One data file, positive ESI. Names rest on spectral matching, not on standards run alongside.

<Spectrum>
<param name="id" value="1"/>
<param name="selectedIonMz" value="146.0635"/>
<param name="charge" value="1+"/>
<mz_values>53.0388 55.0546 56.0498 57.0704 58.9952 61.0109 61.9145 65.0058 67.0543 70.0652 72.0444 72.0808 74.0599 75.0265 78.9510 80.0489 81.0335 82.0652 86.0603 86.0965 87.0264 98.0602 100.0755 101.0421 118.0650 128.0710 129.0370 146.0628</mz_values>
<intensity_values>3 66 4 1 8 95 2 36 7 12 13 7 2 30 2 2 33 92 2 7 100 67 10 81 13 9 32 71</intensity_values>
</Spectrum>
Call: Composition C6H12NOS+; not identified further. Retention 237 s.
Annotated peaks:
  146.0628: C6H12NOS+ precursor
  129.0370: C6H9OS+ (loss of NH3)
  101.0421: C5H9S+ (loss of CH3NO)
  100.0755: C5H10NO+ (loss of CH2S)
  98.0602: C5H8NO+ (loss of CH4S)
  87.0264: C4H7S+ (loss of C2H5NO)
  86.0965: C5H12N+ (loss of COS)
  82.0652: C5H8N+ (loss of CH4OS)
  81.0335: C5H5O+ (loss of CH7NS)
  75.0265: C3H7S+ (loss of C3H5NO)
  72.0808: C4H10N+ (loss of C2H2OS)
  72.0444: C3H6NO+ (loss of C3H6S)
  70.0652: C4H8N+ (loss of C2H4OS)
  67.0543: C5H7+ (loss of CH5NOS)
  65.0058: CH5OS+ (loss of C5H7N)
  61.0109: C2H5S+ (loss of C4H7NO)
  58.9952: C2H3S+ (loss of C4H9NO)
  55.0546: C4H7+ (loss of C2H5NOS)

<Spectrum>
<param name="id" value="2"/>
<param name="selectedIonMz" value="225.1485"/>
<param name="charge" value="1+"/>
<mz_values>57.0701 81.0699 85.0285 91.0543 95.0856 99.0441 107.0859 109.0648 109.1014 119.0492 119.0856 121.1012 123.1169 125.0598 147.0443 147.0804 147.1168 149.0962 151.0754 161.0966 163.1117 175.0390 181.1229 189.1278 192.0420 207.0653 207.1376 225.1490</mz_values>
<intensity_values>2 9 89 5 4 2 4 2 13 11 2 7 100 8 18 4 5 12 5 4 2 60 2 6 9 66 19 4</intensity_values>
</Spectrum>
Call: C13H21O3+; most likely C13H20O3 as [M+H]+. No structure assigned. Retention 244 s.
Annotated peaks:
  225.1490: C13H21O3+ precursor
  207.1376: C13H19O2+ (loss of H2O)
  189.1278: C13H17O+ (loss of 2 H2O)
  161.0966: C11H13O+ (loss of C2H8O2)
  151.0754: C9H11O2+ (loss of C4H10O)
  149.0962: C10H13O+ (loss of C3H8O2)
  147.1168: C11H15+ (loss of C2H6O3)
  147.0804: C10H11O+ (loss of C3H10O2)
  125.0598: C7H9O2+ (loss of C6H12O)
  123.1169: C9H15+ (loss of C4H6O3)
  121.1012: C9H13+ (loss of C4H8O3)
  119.0492: C8H7O+ (loss of C5H14O2)
  109.1014: C8H13+ (loss of C5H8O3)
  95.0856: C7H11+ (loss of C6H10O3)
  91.0543: C7H7+ (loss of C6H14O3)
  85.0285: C4H5O2+ (loss of C9H16O)
  81.0699: C6H9+ (loss of C7H12O3)

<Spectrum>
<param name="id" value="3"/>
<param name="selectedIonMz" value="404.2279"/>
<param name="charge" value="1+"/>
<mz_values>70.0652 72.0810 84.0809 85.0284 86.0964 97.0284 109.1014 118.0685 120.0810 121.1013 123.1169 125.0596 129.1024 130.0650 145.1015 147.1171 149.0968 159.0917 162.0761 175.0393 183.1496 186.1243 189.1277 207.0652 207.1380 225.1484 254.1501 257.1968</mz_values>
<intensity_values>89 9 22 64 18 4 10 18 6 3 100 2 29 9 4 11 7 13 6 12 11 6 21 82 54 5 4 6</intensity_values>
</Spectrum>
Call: Composition C19H34NO8+; not identified further. Retention 245 s.
Annotated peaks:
  225.1484: C13H21O3+ (loss of C6H13NO5)
  207.1380: C13H19O2+ (loss of C6H15NO6)
  207.0652: C11H11O4+ (loss of C8H23NO4)
  189.1277: C13H17O+
  175.0393: C10H7O3+
  162.0761: C6H12NO4+
  149.0968: C10H13O+
  147.1171: C11H15+
  145.1015: C11H13+
  123.1169: C9H15+
  109.1014: C8H13+
  97.0284: C5H5O2+
  85.0284: C4H5O2+

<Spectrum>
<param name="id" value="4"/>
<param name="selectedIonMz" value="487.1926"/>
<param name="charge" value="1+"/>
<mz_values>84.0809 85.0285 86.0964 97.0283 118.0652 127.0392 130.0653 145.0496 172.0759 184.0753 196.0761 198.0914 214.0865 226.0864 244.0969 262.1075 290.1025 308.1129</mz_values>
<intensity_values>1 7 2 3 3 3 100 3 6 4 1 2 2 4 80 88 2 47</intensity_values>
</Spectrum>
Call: Composition C21H31N2O11+; not identified further. Retention 246 s.
Annotated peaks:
  308.1129: C15H18NO6+ (loss of C6H13NO5)
  262.1075: C14H16NO4+
  244.0969: C14H14NO3+
  226.0864: C14H12NO2+
  172.0759: C11H10NO+
  130.0653: C9H8N+
  85.0285: C4H5O2+

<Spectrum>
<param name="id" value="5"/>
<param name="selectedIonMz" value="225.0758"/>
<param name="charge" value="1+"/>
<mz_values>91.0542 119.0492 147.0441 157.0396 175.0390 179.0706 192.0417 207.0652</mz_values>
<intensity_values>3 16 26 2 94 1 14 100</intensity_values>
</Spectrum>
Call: Neutral formula C11H12O5 ([M+H]+); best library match Sinapic acid, SMILES COc1cc(C=CC(=O)O)cc(OC)c1O. (Cinnamic acids and derivatives). Retention 248 s.
Annotated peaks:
  207.0652: C11H11O4+ (loss of H2O)
  192.0417: C10H8O4+•
  179.0706: C10H11O3+ (loss of CH2O2)
  175.0390: C10H7O3+ (loss of CH6O2)
  147.0441: C9H7O2+ coumaroyl acylium
  119.0492: C8H7O+ (loss of C3H6O4)
  91.0542: C7H7+ benzyl/tropylium

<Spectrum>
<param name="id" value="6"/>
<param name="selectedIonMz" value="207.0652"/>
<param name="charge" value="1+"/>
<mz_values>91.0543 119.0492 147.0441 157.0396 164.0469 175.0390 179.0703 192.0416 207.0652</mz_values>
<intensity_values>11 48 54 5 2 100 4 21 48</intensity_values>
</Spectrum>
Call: Composition C11H11O4+; not identified further. Retention 248 s.
Annotated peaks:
  207.0652: C11H11O4+ precursor
  192.0416: C10H8O4+•
  179.0703: C10H11O3+ (loss of CO)
  175.0390: C10H7O3+ (loss of CH4O)
  147.0441: C9H7O2+ (loss of C2H4O2)
  119.0492: C8H7O+ (loss of C3H4O3)
  91.0543: C7H7+ (loss of C4H4O4)

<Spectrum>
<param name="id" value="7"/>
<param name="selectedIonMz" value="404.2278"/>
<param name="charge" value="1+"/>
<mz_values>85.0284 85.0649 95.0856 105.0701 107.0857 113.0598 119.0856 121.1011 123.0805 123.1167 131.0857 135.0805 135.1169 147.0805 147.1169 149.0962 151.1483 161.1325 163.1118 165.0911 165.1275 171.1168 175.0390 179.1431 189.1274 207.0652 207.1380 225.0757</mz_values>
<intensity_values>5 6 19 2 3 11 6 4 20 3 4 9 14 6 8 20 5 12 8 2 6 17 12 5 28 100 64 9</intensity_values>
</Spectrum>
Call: C19H34NO8+; most likely C19H30O8 as [M+NH4]+. No structure assigned. Retention 250 s.
Annotated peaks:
  207.1380: C13H19O2+ (loss of C6H15NO6)
  207.0652: C11H11O4+ (loss of C8H23NO4)
  189.1274: C13H17O+
  179.1431: C12H19O+
  175.0390: C10H7O3+
  171.1168: C13H15+
  165.1275: C11H17O+
  163.1118: C11H15O+
  161.1325: C12H17+
  151.1483: C11H19+
  149.0962: C10H13O+
  147.1169: C11H15+
  147.0805: C10H11O+
  135.1169: C10H15+
  135.0805: C9H11O+
  123.0805: C8H11O+
  121.1011: C9H13+
  119.0856: C9H11+
  113.0598: C6H9O2+
  95.0856: C7H11+
  85.0649: C5H9O+
  85.0284: C4H5O2+

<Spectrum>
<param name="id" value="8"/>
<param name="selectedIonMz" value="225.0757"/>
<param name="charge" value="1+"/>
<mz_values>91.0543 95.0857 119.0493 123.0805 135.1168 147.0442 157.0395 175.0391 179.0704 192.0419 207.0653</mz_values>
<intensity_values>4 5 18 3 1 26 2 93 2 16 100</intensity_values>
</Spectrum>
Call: Putatively Sinapic acid (C11H12O5, [M+H]+): c1(O)c(OC)cc(C=CC(=O)O)cc1OC. Belongs to Cinnamic acids and derivatives. Retention 253 s.
Annotated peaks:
  207.0653: C11H11O4+ (loss of H2O)
  192.0419: C10H8O4+•
  179.0704: C10H11O3+ (loss of CH2O2)
  175.0391: C10H7O3+ (loss of CH6O2)
  147.0442: C9H7O2+ coumaroyl acylium
  119.0493: C8H7O+ (loss of C3H6O4)
  91.0543: C7H7+ benzyl/tropylium

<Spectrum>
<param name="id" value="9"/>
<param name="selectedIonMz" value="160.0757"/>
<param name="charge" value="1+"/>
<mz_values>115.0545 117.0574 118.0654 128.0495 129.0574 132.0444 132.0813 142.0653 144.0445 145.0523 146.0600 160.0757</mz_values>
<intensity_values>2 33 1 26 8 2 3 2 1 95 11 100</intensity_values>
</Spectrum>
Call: Composition C10H10NO+; not identified further. Retention 254 s.
Annotated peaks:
  160.0757: C10H10NO+ precursor
  146.0600: C9H8NO+ (loss of CH2)
  145.0523: C9H7NO+•
  128.0495: C9H6N+ (loss of CH4O)
  117.0574: C8H7N+•

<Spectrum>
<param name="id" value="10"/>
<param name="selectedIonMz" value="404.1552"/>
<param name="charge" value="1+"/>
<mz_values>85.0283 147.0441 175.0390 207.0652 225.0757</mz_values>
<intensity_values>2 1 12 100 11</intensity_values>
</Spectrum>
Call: C17H26NO10+; most likely C17H22O10 as [M+NH4]+. No structure assigned. Likely class: Organooxygen compounds. Retention 254 s.
Annotated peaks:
  225.0757: C11H13O5+ (loss of C6H13NO5)
  207.0652: C11H11O4+ (loss of C6H15NO6)
  175.0390: C10H7O3+
Chance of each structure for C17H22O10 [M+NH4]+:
  0.44 Sinapic acid O-glucoside, COc1cc(C=CC(=O)O)cc(OC)c1OC1OC(CO)C(O)C(O)C1O
  0.40 Sinapoylhexoside, COc1cc(C=CC(=O)OC2OC(CO)C(O)C(O)C2O)cc(OC)c1O
  0.16 not listed

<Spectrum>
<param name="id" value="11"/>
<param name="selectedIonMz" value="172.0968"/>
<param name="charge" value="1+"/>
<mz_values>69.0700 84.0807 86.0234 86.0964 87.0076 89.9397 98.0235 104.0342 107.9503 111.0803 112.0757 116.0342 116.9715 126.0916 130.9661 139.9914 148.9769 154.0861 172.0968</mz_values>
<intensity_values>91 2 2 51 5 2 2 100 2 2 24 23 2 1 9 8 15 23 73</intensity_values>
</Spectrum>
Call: Composition C8H14NO3+; not identified further. May be an in-source fragment. Retention 258 s.
Annotated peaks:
  172.0968: C8H14NO3+ precursor
  154.0861: C8H12NO2+ (loss of H2O)
  116.0342: C4H6NO3+ (loss of C4H8)
  112.0757: C6H10NO+ (loss of C2H4O2)
  104.0342: C3H6NO3+ (loss of C5H8)
  87.0076: C3H3O3+ (loss of C5H11N)
  86.0964: C5H12N+ (loss of C3H2O3)
  69.0700: C5H9+ (loss of C3H5NO3)

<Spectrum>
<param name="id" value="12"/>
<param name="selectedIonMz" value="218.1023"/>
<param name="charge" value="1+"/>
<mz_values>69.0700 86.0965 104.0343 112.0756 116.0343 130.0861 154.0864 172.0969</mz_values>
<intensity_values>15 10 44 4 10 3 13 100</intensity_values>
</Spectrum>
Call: C9H16NO5+; most likely C9H15NO5 as [M+H]+. No structure assigned. Likely class: Carboxylic acids and derivatives. Retention 261 s.
Annotated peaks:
  172.0969: C8H14NO3+ (loss of CH2O2)
  154.0864: C8H12NO2+ (loss of CH2O2 + H2O)
  116.0343: C4H6NO3+ (loss of C5H10O2)
  104.0343: C3H6NO3+ (loss of C6H10O2)
  86.0965: C5H12N+ (loss of C4H4O5)
  69.0700: C5H9+ (loss of C4H7NO5)
Chance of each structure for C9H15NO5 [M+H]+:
  0.19 2-[(2-carboxyacetyl)amino]-3-methylpentanoic acid, CCC(C)C(NC(=O)CC(=O)O)C(=O)O (in silico)
  0.81 not listed

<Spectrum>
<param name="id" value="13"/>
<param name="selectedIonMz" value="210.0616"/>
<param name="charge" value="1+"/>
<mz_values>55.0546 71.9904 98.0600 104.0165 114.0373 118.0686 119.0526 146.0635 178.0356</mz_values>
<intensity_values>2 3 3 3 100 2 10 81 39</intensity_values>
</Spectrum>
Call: C7H16NO2S2+; most likely C7H15NO2S2 as [M+H]+. No structure assigned. Retention 263 s.
Annotated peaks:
  178.0356: C6H12NOS2+ (loss of CH4O)
  146.0635: C6H12NOS+ (loss of CH4OS)
  119.0526: C5H11OS+ (loss of C2H5NOS)
  114.0373: C5H8NS+ (loss of C2H8O2S)

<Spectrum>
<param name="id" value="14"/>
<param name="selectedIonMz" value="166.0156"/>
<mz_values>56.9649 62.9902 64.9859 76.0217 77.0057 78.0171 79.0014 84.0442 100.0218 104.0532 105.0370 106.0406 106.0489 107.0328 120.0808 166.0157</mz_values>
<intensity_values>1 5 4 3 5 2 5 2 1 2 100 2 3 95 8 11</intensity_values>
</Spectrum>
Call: Unknown. Retention 264 s.

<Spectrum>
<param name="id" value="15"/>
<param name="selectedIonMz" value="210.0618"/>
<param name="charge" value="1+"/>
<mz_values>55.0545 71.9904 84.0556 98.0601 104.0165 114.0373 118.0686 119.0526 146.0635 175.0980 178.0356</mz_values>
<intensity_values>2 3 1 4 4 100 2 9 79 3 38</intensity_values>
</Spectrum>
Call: C7H16NO2S2+; most likely C7H15NO2S2 as [M+H]+. No structure assigned. Retention 266 s.
Annotated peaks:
  178.0356: C6H12NOS2+ (loss of CH4O)
  146.0635: C6H12NOS+ (loss of CH4OS)
  119.0526: C5H11OS+ (loss of C2H5NOS)
  114.0373: C5H8NS+ (loss of C2H8O2S)

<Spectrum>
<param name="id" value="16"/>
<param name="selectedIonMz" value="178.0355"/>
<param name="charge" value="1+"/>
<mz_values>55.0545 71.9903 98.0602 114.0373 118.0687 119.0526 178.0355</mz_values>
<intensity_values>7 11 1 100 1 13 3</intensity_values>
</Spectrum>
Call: [M+H]+ of sulforaphane (C6H11NOS2); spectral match. C(CCS(C)=O)CN=C=S Co-elutes with scan 13, which gives this ion as a fragment: possibly formed in the source. Retention 266 s.
Annotated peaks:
  178.0355: C6H12NOS2+ precursor
  119.0526: C5H11OS+ (loss of CHNS)
  118.0687: C5H12NS+ (loss of COS)
  114.0373: C5H8NS+ (loss of CH4OS)
  71.9903: C2H2NS+ (loss of C4H10OS)
  55.0545: C4H7+ (loss of C2H5NOS2)

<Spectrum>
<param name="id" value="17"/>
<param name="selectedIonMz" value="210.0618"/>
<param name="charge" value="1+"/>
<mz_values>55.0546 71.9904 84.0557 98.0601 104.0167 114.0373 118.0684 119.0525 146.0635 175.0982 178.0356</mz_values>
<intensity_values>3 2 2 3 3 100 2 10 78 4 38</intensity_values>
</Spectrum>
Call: C7H16NO2S2+; most likely C7H15NO2S2 as [M+H]+. No structure assigned. Retention 268 s.
Annotated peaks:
  178.0356: C6H12NOS2+ (loss of CH4O)
  146.0635: C6H12NOS+ (loss of CH4OS)
  119.0525: C5H11OS+ (loss of C2H5NOS)
  114.0373: C5H8NS+ (loss of C2H8O2S)

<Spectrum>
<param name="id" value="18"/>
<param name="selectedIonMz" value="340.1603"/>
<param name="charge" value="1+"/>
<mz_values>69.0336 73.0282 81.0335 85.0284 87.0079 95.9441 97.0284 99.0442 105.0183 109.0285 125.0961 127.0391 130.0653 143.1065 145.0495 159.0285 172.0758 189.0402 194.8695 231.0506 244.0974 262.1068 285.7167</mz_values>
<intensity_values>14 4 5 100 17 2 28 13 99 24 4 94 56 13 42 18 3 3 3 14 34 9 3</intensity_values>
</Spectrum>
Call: Composition C13H26NO9+; not identified further. Retention 268 s.
Annotated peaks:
  159.0285: C6H7O5+ (loss of C7H19NO4)
  145.0495: C6H9O4+ (loss of C7H17NO5)
  143.1065: C8H15O2+ (loss of C5H11NO7)
  127.0391: C6H7O3+
  125.0961: C8H13O+
  109.0285: C6H5O2+
  105.0183: C3H5O4+
  99.0442: C5H7O2+
  97.0284: C5H5O2+
  87.0079: C3H3O3+
  85.0284: C4H5O2+
  81.0335: C5H5O+
  69.0336: C4H5O+

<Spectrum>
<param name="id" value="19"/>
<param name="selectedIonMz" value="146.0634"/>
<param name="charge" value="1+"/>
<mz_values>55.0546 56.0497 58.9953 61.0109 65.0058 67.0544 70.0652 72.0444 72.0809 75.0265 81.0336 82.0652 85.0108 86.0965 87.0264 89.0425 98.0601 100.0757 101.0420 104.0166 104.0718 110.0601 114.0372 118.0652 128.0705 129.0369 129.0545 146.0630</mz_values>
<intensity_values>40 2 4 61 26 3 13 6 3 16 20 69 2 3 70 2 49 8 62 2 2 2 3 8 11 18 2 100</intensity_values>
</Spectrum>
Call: Composition C6H12NOS+; not identified further. Likely class: Sulfoxides. Retention 268 s.
Annotated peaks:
  146.0630: C6H12NOS+ precursor
  129.0369: C6H9OS+ (loss of NH3)
  114.0372: C5H8NS+ (loss of CH4O)
  101.0420: C5H9S+ (loss of CH3NO)
  100.0757: C5H10NO+ (loss of CH2S)
  98.0601: C5H8NO+ (loss of CH4S)
  87.0264: C4H7S+ (loss of C2H5NO)
  86.0965: C5H12N+ (loss of COS)
  82.0652: C5H8N+ (loss of CH4OS)
  81.0336: C5H5O+ (loss of CH7NS)
  75.0265: C3H7S+ (loss of C3H5NO)
  72.0444: C3H6NO+ (loss of C3H6S)
  70.0652: C4H8N+ (loss of C2H4OS)
  65.0058: CH5OS+ (loss of C5H7N)
  61.0109: C2H5S+ (loss of C4H7NO)
  58.9953: C2H3S+ (loss of C4H9NO)
  55.0546: C4H7+ (loss of C2H5NOS)

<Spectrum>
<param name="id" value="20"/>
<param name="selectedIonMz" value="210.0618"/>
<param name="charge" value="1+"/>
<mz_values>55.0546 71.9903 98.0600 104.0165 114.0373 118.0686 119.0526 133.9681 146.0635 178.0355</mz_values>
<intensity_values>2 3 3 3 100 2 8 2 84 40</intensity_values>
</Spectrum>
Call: C7H16NO2S2+; most likely C7H15NO2S2 as [M+H]+. No structure assigned. Retention 271 s.
Annotated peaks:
  178.0355: C6H12NOS2+ (loss of CH4O)
  146.0635: C6H12NOS+ (loss of CH4OS)
  119.0526: C5H11OS+ (loss of C2H5NOS)
  114.0373: C5H8NS+ (loss of C2H8O2S)

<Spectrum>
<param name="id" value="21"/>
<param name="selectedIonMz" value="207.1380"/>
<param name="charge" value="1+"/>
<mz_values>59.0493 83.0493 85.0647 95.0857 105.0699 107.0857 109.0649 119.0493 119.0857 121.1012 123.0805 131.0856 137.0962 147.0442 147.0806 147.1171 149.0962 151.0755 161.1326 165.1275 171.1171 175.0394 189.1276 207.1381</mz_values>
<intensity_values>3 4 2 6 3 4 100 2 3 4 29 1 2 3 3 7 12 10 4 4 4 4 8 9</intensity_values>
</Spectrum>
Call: Composition C13H19O2+; not identified further. Retention 275 s.
Annotated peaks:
  207.1381: C13H19O2+ precursor
  189.1276: C13H17O+ (loss of H2O)
  165.1275: C11H17O+ (loss of C2H2O)
  151.0755: C9H11O2+ (loss of C4H8)
  149.0962: C10H13O+ (loss of C3H6O)
  147.1171: C11H15+ (loss of C2H4O2)
  123.0805: C8H11O+ (loss of C5H8O)
  109.0649: C7H9O+ (loss of C6H10O)
  95.0857: C7H11+ (loss of C6H8O2)
  83.0493: C5H7O+ (loss of C8H12O)

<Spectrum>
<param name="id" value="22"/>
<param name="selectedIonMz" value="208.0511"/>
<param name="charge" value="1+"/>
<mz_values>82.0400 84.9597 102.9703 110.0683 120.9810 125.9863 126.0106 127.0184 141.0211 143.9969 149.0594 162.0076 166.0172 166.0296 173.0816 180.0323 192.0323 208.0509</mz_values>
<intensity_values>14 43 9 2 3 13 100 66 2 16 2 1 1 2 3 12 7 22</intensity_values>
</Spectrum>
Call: No confident match or formula. Retention 276 s.

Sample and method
Source: Arabidopsis thaliana
MS platform: Q Exactive
Genotype: tt4-2 mutant expressing kava CHS
Study: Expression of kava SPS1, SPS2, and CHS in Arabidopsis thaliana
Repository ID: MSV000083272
